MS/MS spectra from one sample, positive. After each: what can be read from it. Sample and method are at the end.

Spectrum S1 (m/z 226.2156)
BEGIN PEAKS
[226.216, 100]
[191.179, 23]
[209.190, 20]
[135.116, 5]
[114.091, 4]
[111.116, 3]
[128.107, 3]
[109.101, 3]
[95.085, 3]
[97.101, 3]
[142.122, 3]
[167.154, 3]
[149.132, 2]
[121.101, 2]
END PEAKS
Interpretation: The ion is C14H28NO+. (p = 0.92). Elutes at 17.9 min.
Peak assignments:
95.085: C7H11+
97.101: C7H13+
109.101: C8H13+
111.116: C8H15+
114.091: C6H12NO+
121.101: C9H13+
128.107: C7H14NO+ (loss of C7H14)
142.122: C8H16NO+ (loss of C6H12)
149.132: C11H17+ (loss of C3H11NO)
191.179: C14H23+ (loss of H2O + NH3)
209.190: C14H25O+ (loss of NH3)
226.216: precursor

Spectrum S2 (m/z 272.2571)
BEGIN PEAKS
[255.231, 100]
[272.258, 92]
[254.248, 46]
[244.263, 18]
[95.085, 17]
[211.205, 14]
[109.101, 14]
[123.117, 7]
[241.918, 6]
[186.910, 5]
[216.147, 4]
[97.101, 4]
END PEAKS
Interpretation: Ion C16H34NO2+, likely [M+H]+ of C16H33NO2; structure open. Class: Organonitrogen compounds. (p = 0.99). Elutes at 17.9 min.
Ranked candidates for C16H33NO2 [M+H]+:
Myristoyl Ethanolamide, CCCCCCCCCCCCCC(=O)NCCO 17%
not listed 83%
Peak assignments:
95.085: C7H11+
97.101: C7H13+
109.101: C8H13+
123.117: C9H15+
211.205: C14H27O+ (loss of C2H7NO)
244.263: C15H34NO+ (loss of CO)
254.248: C16H32NO+ (loss of H2O)
255.231: C16H31O2+ (loss of NH3)
272.258: precursor

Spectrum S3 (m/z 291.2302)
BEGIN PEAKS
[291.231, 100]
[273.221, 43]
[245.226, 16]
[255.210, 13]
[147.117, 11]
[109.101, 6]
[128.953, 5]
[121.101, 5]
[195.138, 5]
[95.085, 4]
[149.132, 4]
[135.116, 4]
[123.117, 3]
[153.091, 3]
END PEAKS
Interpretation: Ion C19H31O2+, likely [M+H]+ of C19H30O2; structure open. (p = 0.98). Elutes at 18.2 min.
Peak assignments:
95.085: C7H11+
109.101: C8H13+
121.101: C9H13+
123.117: C9H15+
135.116: C10H15+
147.117: C11H15+
149.132: C11H17+
153.091: C9H13O2+
195.138: C12H19O2+ (loss of C7H12)
245.226: C18H29+ (loss of CH2O2)
255.210: C19H27+ (loss of 2 H2O)
273.221: C19H29O+ (loss of H2O)
291.231: precursor

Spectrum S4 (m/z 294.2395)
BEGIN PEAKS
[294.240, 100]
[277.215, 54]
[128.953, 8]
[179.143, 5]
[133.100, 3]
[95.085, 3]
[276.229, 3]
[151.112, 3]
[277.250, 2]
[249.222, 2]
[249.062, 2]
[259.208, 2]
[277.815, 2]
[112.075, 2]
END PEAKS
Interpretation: No confident match or formula. Elutes at 18.2 min.

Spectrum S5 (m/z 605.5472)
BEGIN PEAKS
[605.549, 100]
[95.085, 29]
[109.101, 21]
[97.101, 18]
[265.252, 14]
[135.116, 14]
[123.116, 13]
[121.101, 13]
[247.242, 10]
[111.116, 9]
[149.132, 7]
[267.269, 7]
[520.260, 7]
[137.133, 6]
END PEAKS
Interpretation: Ion C39H73O4+, likely [M+H-H2O]+ of C39H74O5; structure open. Class: Glycerolipids. (p = 0.91). Elutes at 17.3 min.
Peak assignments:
95.085: C7H11+
97.101: C7H13+
109.101: C8H13+
111.116: C8H15+
121.101: C9H13+
123.116: C9H15+
135.116: C10H15+
137.133: C10H17+
149.132: C11H17+
247.242: C18H31+
265.252: C18H33O+
267.269: C18H35O+
605.549: precursor

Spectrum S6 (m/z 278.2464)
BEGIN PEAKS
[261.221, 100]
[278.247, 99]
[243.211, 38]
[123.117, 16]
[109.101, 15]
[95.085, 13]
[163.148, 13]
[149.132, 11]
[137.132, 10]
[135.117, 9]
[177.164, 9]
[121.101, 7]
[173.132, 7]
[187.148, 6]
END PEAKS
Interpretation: The ion is C18H32NO+. (p = 0.98). Elutes at 18.3 min.
Peak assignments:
95.085: C7H11+
109.101: C8H13+
121.101: C9H13+
123.117: C9H15+
135.117: C10H15+
137.132: C10H17+
149.132: C11H17+
163.148: C12H19+
177.164: C13H21+
243.211: C18H27+ (loss of H2O + NH3)
261.221: C18H29O+ (loss of NH3)
278.247: precursor

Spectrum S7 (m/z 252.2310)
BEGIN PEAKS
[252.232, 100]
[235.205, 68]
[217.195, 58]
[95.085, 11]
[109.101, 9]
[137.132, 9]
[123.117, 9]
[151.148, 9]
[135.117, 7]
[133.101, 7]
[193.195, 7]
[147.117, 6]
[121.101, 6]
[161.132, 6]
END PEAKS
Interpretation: The ion is C16H30NO+. Class: Fatty Acyls. (p = 0.98). Elutes at 18.0 min.
Peak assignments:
95.085: C7H11+
109.101: C8H13+
121.101: C9H13+
123.117: C9H15+
133.101: C10H13+
135.117: C10H15+
137.132: C10H17+
151.148: C11H19+
193.195: C14H25+ (loss of C2H5NO)
217.195: C16H25+ (loss of H2O + NH3)
235.205: C16H27O+ (loss of NH3)
252.232: precursor

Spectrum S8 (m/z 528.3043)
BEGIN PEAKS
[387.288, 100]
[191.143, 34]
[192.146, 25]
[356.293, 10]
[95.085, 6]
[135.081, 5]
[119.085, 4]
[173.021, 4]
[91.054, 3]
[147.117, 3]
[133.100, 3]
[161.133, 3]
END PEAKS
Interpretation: lysophosphatidylethanolamine; LPE 22:5; C27H46NO7P; [M+H]+. Elutes at 18.1 min.
Peak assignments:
95.085: C7H11+
119.085: C9H11+
135.081: C9H11O+
191.143: C13H19O+
356.293: C24H38NO+
387.288: C25H39O3+

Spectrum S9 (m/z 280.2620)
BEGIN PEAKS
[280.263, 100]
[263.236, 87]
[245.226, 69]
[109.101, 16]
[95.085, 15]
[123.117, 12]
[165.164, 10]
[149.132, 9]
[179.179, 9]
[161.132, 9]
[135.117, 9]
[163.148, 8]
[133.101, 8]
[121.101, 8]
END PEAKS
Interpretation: The ion is C18H34NO+. (p = 1.00). Elutes at 16.9 min.
Peak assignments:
95.085: C7H11+
109.101: C8H13+
121.101: C9H13+
123.117: C9H15+
133.101: C10H13+
135.117: C10H15+
149.132: C11H17+
163.148: C12H19+
165.164: C12H21+
179.179: C13H23+
245.226: C18H29+ (loss of H2O + NH3)
263.236: C18H31O+ (loss of NH3)
280.263: precursor

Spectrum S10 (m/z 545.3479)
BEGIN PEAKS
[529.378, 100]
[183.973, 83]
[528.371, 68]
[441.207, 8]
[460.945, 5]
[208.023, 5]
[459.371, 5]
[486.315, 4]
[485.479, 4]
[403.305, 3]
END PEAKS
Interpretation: No confident match or formula. Elutes at 17.8 min.

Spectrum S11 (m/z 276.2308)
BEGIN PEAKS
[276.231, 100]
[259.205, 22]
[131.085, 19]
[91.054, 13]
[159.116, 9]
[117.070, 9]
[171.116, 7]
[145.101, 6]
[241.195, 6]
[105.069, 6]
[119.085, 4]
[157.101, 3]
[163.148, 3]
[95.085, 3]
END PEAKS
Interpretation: The ion is C18H30NO+. (p = 0.97). Elutes at 17.1 min.
Peak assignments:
91.054: C7H7+
95.085: C7H11+
105.069: C8H9+
117.070: C9H9+
119.085: C9H11+
131.085: C10H11+
145.101: C11H13+
159.116: C12H15+
163.148: C12H19+
241.195: C18H25+ (loss of H2O + NH3)
259.205: C18H27O+ (loss of NH3)
276.231: precursor

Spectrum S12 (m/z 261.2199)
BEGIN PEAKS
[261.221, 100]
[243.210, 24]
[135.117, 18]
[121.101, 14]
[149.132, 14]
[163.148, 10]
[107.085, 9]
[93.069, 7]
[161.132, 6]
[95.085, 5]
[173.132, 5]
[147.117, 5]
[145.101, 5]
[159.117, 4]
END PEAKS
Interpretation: The ion is C18H29O+. Class: Fatty Acyls. (p = 1.00). Elutes at 18.3 min.
Peak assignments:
93.069: C7H9+
95.085: C7H11+
107.085: C8H11+
121.101: C9H13+
135.117: C10H15+
145.101: C11H13+
147.117: C11H15+
149.132: C11H17+
159.117: C12H15+
161.132: C12H17+
163.148: C12H19+ (loss of C6H10O)
173.132: C13H17+ (loss of C5H12O)
243.210: C18H27+ (loss of H2O)
261.221: precursor

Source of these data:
Organism or sample type: Homo sapiens
Acquired on: LTQ Orbitrap Velos
Method: lipidomics, positive mode
Time: 3 hours
Material: Calu-3 2B4 cells
Treatment: MERS-CoV delta16 mutant infection
Title: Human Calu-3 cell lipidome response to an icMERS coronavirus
